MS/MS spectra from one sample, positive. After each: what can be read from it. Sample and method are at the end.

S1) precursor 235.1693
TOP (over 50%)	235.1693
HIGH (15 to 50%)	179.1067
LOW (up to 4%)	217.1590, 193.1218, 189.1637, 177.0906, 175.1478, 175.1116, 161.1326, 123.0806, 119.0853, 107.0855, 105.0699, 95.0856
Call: Likely formula C15H22O2 ([M+H]+, ion C15H23O2+). Eluted at 620 s.
Peak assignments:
  m/z 235.1693 C15H23O2+ (precursor)
  m/z 217.1590 C15H21O+
  m/z 193.1218 C12H17O2+
  m/z 189.1637 C14H21+
  m/z 179.1067 C11H15O2+
  m/z 177.0906 C11H13O2+
  m/z 175.1478 C13H19+
  m/z 175.1116 C12H15O+
  m/z 161.1326 C12H17+
  m/z 119.0853 C9H11+
  m/z 107.0855 C8H11+
  m/z 105.0699 C8H9+
  m/z 95.0856 C7H11+
Candidates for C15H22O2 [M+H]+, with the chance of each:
  45% Valerenic acid, CC(=CC1CCC(C)C2CCC(C)=C12)C(=O)O
  5% 3,5-Di-tert-butylsalicylaldehyde, CC(C)(C)c1cc(C=O)c(O)c(C(C)(C)C)c1
  5% 3,5-Ditert-butyl-4-hydroxybenzaldehyde, CC(C)(C)c1cc(C=O)cc(C(C)(C)C)c1O
  45% not listed

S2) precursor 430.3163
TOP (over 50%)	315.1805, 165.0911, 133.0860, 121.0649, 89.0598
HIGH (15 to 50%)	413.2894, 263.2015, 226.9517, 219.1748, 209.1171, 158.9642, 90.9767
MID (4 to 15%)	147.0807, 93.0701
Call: Likely formula C23H40O6 ([M+NH4]+, ion C23H44NO6+). Eluted at 617 s.
Peak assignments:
  m/z 413.2894 C23H41O6+
  m/z 315.1805 C16H27O6+
  m/z 219.1748 C15H23O+
  m/z 209.1171 C12H17O3+
  m/z 165.0911 C10H13O2+
  m/z 147.0807 C10H11O+
  m/z 121.0649 C8H9O+
  m/z 93.0701 C7H9+

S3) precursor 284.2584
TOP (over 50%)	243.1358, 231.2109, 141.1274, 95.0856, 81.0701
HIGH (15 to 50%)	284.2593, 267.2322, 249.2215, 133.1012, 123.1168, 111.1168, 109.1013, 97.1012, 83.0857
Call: Ion formula C17H34NO2+; adduct and structure open. Eluted at 617 s.
Peak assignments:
  m/z 284.2593 C17H34NO2+ (precursor)
  m/z 267.2322 C17H31O2+
  m/z 249.2215 C17H29O+
  m/z 231.2109 C17H27+
  m/z 141.1274 C9H17O+
  m/z 133.1012 C10H13+
  m/z 123.1168 C9H15+
  m/z 111.1168 C8H15+
  m/z 109.1013 C8H13+
  m/z 97.1012 C7H13+
  m/z 95.0856 C7H11+
  m/z 83.0857 C6H11+
  m/z 81.0701 C6H9+

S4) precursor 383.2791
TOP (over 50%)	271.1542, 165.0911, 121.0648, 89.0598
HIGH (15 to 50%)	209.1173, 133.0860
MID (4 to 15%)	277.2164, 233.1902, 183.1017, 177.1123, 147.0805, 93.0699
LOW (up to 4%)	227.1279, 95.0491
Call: Ion formula C22H39O5+; adduct and structure open. Eluted at 626 s.
Peak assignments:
  m/z 277.2164 C18H29O2+
  m/z 271.1542 C14H23O5+
  m/z 233.1902 C16H25O+
  m/z 209.1173 C12H17O3+
  m/z 183.1017 C10H15O3+
  m/z 165.0911 C10H13O2+
  m/z 147.0805 C10H11O+
  m/z 121.0648 C8H9O+
  m/z 93.0699 C7H9+

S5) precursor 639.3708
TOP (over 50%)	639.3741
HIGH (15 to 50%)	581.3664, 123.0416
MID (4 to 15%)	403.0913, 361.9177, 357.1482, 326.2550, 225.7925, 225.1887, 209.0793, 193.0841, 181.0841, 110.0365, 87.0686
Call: Likely formula C32H56O11 ([M+Na]+, ion C32H56NaO11+). Another ion of the same compound would help confirm this. Eluted at 623 s.
Peak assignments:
  m/z 639.3741 C32H56NaO11+ (precursor)
  m/z 581.3664 C30H54NaO9+
  m/z 209.0793 C9H14NaO4+
  m/z 193.0841 C9H14NaO3+
  m/z 181.0841 C8H14NaO3+
  m/z 123.0416 C5H8NaO2+
  m/z 110.0365 C6H6O2+•

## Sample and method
Source given for the study: environmental samples
Acquired on: Q Exactive
This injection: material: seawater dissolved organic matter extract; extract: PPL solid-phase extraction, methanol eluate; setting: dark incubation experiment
Data set: Non-targeted Environmental Metabolomics of Marine DOM - EXPORTS 2018
Keywords: Metabolomics, DOM, Marine DOM, Phytoplankton
Accession: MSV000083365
